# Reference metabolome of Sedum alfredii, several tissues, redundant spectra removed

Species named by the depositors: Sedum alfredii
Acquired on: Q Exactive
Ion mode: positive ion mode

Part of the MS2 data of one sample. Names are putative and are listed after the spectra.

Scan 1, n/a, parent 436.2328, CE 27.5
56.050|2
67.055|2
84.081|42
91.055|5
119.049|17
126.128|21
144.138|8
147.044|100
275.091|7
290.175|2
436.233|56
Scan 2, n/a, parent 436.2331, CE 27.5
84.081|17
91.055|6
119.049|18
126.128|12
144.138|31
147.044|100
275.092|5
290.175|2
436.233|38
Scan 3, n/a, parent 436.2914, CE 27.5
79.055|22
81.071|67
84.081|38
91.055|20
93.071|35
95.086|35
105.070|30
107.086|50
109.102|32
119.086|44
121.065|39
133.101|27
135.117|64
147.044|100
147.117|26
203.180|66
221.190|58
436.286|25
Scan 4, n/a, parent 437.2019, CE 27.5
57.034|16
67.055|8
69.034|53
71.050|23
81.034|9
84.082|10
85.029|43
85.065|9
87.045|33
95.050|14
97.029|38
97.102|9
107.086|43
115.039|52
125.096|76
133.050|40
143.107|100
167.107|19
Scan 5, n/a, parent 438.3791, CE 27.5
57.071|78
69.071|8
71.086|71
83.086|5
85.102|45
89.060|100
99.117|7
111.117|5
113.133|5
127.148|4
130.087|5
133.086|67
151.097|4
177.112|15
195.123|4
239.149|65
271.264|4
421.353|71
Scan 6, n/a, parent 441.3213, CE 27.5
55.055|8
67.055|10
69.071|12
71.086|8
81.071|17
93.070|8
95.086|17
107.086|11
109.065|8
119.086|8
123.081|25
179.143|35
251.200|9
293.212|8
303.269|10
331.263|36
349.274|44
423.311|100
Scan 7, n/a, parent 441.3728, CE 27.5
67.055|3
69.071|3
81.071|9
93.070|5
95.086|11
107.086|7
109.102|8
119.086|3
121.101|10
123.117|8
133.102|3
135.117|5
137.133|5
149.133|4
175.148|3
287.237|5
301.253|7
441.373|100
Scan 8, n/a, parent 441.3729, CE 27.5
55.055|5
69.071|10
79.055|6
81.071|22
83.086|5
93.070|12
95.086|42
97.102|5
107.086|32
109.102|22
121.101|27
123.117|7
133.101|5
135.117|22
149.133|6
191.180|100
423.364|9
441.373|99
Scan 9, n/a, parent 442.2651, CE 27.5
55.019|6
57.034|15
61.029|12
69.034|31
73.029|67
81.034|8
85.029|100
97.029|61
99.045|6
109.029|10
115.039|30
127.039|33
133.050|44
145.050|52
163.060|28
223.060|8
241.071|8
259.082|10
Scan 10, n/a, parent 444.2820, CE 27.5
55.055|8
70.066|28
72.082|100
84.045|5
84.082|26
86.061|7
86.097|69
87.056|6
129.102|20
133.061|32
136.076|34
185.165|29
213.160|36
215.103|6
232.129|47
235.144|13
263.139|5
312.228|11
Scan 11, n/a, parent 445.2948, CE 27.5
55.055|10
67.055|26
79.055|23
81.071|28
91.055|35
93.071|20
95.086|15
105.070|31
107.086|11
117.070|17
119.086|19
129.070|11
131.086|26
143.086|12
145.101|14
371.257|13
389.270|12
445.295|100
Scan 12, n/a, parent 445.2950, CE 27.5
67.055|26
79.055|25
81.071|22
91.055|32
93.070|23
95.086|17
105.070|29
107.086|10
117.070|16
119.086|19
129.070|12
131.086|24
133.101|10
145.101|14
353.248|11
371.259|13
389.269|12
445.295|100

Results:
1 (436.2328): Likely formula C23H33NO7 ([M+H]+, ion C23H34NO7+). Confidence 0.97.
Peaks: 84.081 = C5H10N+; 91.055 = C7H7+; 119.049 = C8H7O+; 126.128 = C8H16N+; 144.138 = C8H18NO+; 147.044 = C9H7O2+; 275.091 = C15H15O5+; 436.233 = precursor
2 (436.2331): The ion is C23H34NO7+.
Peaks: 84.081 = C5H10N+; 91.055 = C7H7+; 119.049 = C8H7O+; 126.128 = C8H16N+; 144.138 = C8H18NO+; 147.044 = C9H7O2+; 275.092 = C15H15O5+; 436.233 = precursor
3 (436.2914): The ion is C21H42NO8+. Confidence 0.99.
Peaks: 79.055 = C6H7+; 81.071 = C6H9+; 91.055 = C7H7+; 93.071 = C7H9+; 95.086 = C7H11+; 105.070 = C8H9+; 107.086 = C8H11+; 109.102 = C8H13+; 119.086 = C9H11+; 121.065 = C8H9O+; 133.101 = C10H13+; 135.117 = C10H15+; 147.044 = C9H7O2+; 147.117 = C11H15+; 203.180 = C15H23+; 221.190 = C15H25O+
4 (437.2019): The ion is C19H33O11+. Likely class: Fatty Acyls.
Peaks: 57.034 = C3H5O+; 67.055 = C5H7+; 69.034 = C4H5O+; 71.050 = C4H7O+; 81.034 = C5H5O+; 85.029 = C4H5O2+; 85.065 = C5H9O+; 87.045 = C4H7O2+; 95.050 = C6H7O+; 97.029 = C5H5O2+; 97.102 = C7H13+; 107.086 = C8H11+; 115.039 = C5H7O3+; 125.096 = C8H13O+; 133.050 = C5H9O4+; 143.107 = C8H15O2+; 167.107 = C10H15O2+
5 (438.3791): Likely formula C23H48O6 ([M+NH4]+, ion C23H52NO6+). Likely class: Organooxygen compounds. Confidence 0.99.
Peaks: 57.071 = C4H9+; 69.071 = C5H9+; 71.086 = C5H11+; 83.086 = C6H11+; 85.102 = C6H13+; 99.117 = C7H15+; 111.117 = C8H15+; 113.133 = C8H17+; 151.097 = C6H15O4+; 195.123 = C8H19O5+; 239.149 = C10H23O6+; 421.353 = C23H49O6+
Structure candidates for C23H48O6 [M+NH4]+, most likely first: 2-[2-[2-[2-(2-tridecoxyethoxy)ethoxy]ethoxy]ethoxy]ethanol, CCCCCCCCCCCCCOCCOCCOCCOCCOCCO, p=0.30; not listed, p=0.70
6 (441.3213): Likely formula C25H44O6 ([M+H]+, ion C25H45O6+). Confidence 0.94.
Peaks: 55.055 = C4H7+; 67.055 = C5H7+; 69.071 = C5H9+; 71.086 = C5H11+; 81.071 = C6H9+; 93.070 = C7H9+; 95.086 = C7H11+; 107.086 = C8H11+; 109.065 = C7H9O+; 119.086 = C9H11+; 123.081 = C8H11O+; 179.143 = C12H19O+; 293.212 = C18H29O3+; 303.269 = C21H35O+; 331.263 = C22H35O2+; 349.274 = C22H37O3+; 423.311 = C25H43O5+
Structure candidates for C25H44O6 [M+H]+, most likely first: 2,3-dihydroxypropyl (Z)-9,10-diacetyloctadec-9-enoate, CCCCCCCCC(C(C)=O)=C(CCCCCCCC(=O)OCC(O)CO)C(C)=O, p=0.11; not listed, p=0.89
7 (441.3728): The ion is C30H49O2+. Likely class: Prenol lipids. Confidence 1.00.
Peaks: 67.055 = C5H7+; 69.071 = C5H9+; 81.071 = C6H9+; 93.070 = C7H9+; 95.086 = C7H11+; 107.086 = C8H11+; 109.102 = C8H13+; 119.086 = C9H11+; 121.101 = C9H13+; 123.117 = C9H15+; 133.102 = C10H13+; 135.117 = C10H15+; 137.133 = C10H17+; 149.133 = C11H17+; 175.148 = C13H19+; 301.253 = C21H33O+; 441.373 = precursor
Structure candidates for C30H48O2 [M+H]+, most likely first: allobetulone, CC1(C)CCC23CCC4(C)C(CCC5C6(C)CCC(=O)C(C)(C)C6CCC54C)C2C1OC3, p=0.08; Betulinaldehyde, C=C(C)C1CCC2(C=O)CCC3(C)C(CCC4C5(C)CCC(O)C(C)(C)C5CCC43C)C12, p=0.04; CC1(C)CCC23CCC4(C)C(CCC5C6(C)C(=O)CCC(C)(C)C6CCC54C)C2C1OC3, p=0.04; C=C(C=O)C1CCC2(C)CCC3(C)C(CCC4C5(C)CCC(O)C(C)(C)C5CCC43C)C12, p=0.03; not listed, p=0.81
8 (441.3729): The ion is C30H49O2+. Likely class: Prenol lipids.
Peaks: 55.055 = C4H7+; 69.071 = C5H9+; 79.055 = C6H7+; 81.071 = C6H9+; 83.086 = C6H11+; 93.070 = C7H9+; 95.086 = C7H11+; 97.102 = C7H13+; 107.086 = C8H11+; 109.102 = C8H13+; 121.101 = C9H13+; 123.117 = C9H15+; 133.101 = C10H13+; 135.117 = C10H15+; 149.133 = C11H17+; 191.180 = C14H23+; 423.364 = C30H47O+; 441.373 = precursor
9 (442.2651): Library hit: 2-octoxy-6-[[(2S,3R,4S,5R)-3,4,5-trihydroxyoxan-2-yl]oxymethyl]oxane-3,4,5-triol; C19H36O10; [M+NH4]+; CCCCCCCCOC1OC(COC2OCC(O)C(O)C2O)C(O)C(O)C1O. A positional isomer or stereoisomer could give the same spectrum.
Peaks: 55.019 = C3H3O+; 57.034 = C3H5O+; 61.029 = C2H5O2+; 69.034 = C4H5O+; 73.029 = C3H5O2+; 81.034 = C5H5O+; 85.029 = C4H5O2+; 97.029 = C5H5O2+; 99.045 = C5H7O2+; 109.029 = C6H5O2+; 115.039 = C5H7O3+; 127.039 = C6H7O3+; 133.050 = C5H9O4+; 145.050 = C6H9O4+; 163.060 = C6H11O5+; 223.060 = C11H11O5+; 241.071 = C11H13O6+
10 (444.2820): Likely formula C20H37N5O6 ([M+H]+, ion C20H38N5O6+).
Peaks: 55.055 = C4H7+; 70.066 = C4H8N+; 72.082 = C4H10N+; 84.045 = C4H6NO+; 84.082 = C5H10N+; 86.061 = C4H8NO+; 86.097 = C5H12N+; 87.056 = C3H7N2O+; 129.102 = C6H13N2O+; 133.061 = C4H9N2O3+; 136.076 = C8H10NO+; 185.165 = C10H21N2O+; 213.160 = C11H21N2O2+; 215.103 = C9H15N2O4+; 232.129 = C9H18N3O4+; 235.144 = C13H19N2O2+
Structure candidates for C20H37N5O6 [M+H]+, most likely first: CC(C)CC(N)C(=O)NC(C(=O)NC(C(=O)NC(CC(N)=O)C(=O)O)C(C)C)C(C)C (in silico), p=0.11; CC(C)CC(NC(=O)C(N)C(C)C)C(=O)NC(C(=O)NC(CC(N)=O)C(=O)O)C(C)C, p=0.04; not listed, p=0.85
11 (445.2948): The ion is C27H41O5+. Confidence 0.99.
Peaks: 55.055 = C4H7+; 67.055 = C5H7+; 79.055 = C6H7+; 81.071 = C6H9+; 91.055 = C7H7+; 93.071 = C7H9+; 95.086 = C7H11+; 105.070 = C8H9+; 107.086 = C8H11+; 117.070 = C9H9+; 119.086 = C9H11+; 129.070 = C10H9+; 131.086 = C10H11+; 143.086 = C11H11+; 145.101 = C11H13+; 389.270 = C24H37O4+; 445.295 = precursor
12 (445.2950): The ion is C27H41O5+.
Peaks: 67.055 = C5H7+; 79.055 = C6H7+; 81.071 = C6H9+; 91.055 = C7H7+; 93.070 = C7H9+; 95.086 = C7H11+; 105.070 = C8H9+; 107.086 = C8H11+; 117.070 = C9H9+; 119.086 = C9H11+; 129.070 = C10H9+; 131.086 = C10H11+; 133.101 = C10H13+; 145.101 = C11H13+; 353.248 = C24H33O2+; 371.259 = C24H35O3+; 389.269 = C24H37O4+; 445.295 = precursor
